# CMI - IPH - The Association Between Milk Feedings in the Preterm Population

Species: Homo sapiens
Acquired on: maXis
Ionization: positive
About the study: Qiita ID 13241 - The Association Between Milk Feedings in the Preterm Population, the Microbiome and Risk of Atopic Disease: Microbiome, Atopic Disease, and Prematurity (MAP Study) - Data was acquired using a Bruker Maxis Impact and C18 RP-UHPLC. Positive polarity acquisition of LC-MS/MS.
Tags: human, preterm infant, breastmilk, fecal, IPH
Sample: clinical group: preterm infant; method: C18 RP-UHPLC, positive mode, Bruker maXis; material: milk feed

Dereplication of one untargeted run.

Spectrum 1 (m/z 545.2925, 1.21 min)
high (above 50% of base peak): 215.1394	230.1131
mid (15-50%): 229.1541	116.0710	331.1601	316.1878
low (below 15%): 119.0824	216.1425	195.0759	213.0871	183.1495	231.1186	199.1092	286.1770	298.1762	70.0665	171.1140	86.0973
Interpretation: Fragment formulas: 230.1131 C9H16N3O4+, 215.1394 C10H19N2O3+. C23H41N6O9+; most likely C23H40N6O9 as [M+H]+. No structure assigned.
Structure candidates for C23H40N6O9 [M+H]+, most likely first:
  CC(C)C(NC(=O)C1CCCN1C(=O)C(NC(=O)C(CCC(N)=O)NC(=O)C(N)C(C)O)C(C)O)C(=O)O (in silico), p=22%
  not listed, p=78%

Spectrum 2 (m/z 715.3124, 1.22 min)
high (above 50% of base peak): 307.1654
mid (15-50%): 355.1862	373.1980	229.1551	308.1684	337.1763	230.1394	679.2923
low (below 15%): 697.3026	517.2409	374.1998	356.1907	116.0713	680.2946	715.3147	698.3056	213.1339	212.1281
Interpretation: Fragment formulas: 697.3026 C32H39F2N10O6+, 679.2923 C32H37F2N10O5+, 230.1394 C11H20NO4+, 229.1551 C11H21N2O3+. Ion C32H41F2N10O7+; neutral C32H40F2N10O7, RDBE 17; structure open.

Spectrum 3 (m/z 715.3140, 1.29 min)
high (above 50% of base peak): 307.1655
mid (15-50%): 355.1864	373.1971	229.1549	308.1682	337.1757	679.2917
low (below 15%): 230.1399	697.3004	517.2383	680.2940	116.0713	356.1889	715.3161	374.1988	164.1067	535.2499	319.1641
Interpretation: No confident match or formula.

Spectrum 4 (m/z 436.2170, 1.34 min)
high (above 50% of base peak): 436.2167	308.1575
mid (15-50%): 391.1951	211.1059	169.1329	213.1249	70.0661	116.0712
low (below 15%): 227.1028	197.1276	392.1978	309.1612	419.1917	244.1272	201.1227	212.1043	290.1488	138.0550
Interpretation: Peaks explained: 391.1951 C17H28N4NaO5+, 308.1575 C10H22N5O6+, 213.1249 C13H18NaO+, 211.1059 C8H16N2NaO3+. C18H31N5NaO6+; most likely C18H31N5O6 as [M+Na]+. No structure assigned.

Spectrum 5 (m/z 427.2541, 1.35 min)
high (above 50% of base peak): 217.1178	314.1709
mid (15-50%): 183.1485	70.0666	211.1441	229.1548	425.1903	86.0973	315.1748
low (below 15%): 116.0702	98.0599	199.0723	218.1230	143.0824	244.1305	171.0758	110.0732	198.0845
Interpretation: C20H35N4O6+; most likely C20H34N4O6 as [M+H]+. No structure assigned. Likely class: Polypeptides.
Structure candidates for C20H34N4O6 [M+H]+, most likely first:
  CCC(C)C(N)C(=O)N1CCCC1C(=O)N1CCCC1C(=O)NC(C(=O)O)C(C)O (in silico), p=6%
  CC(C)CC(N)C(=O)N1CCCC1C(=O)N1CCCC1C(=O)NC(C(=O)O)C(C)O (in silico), p=5%
  not listed, p=89%
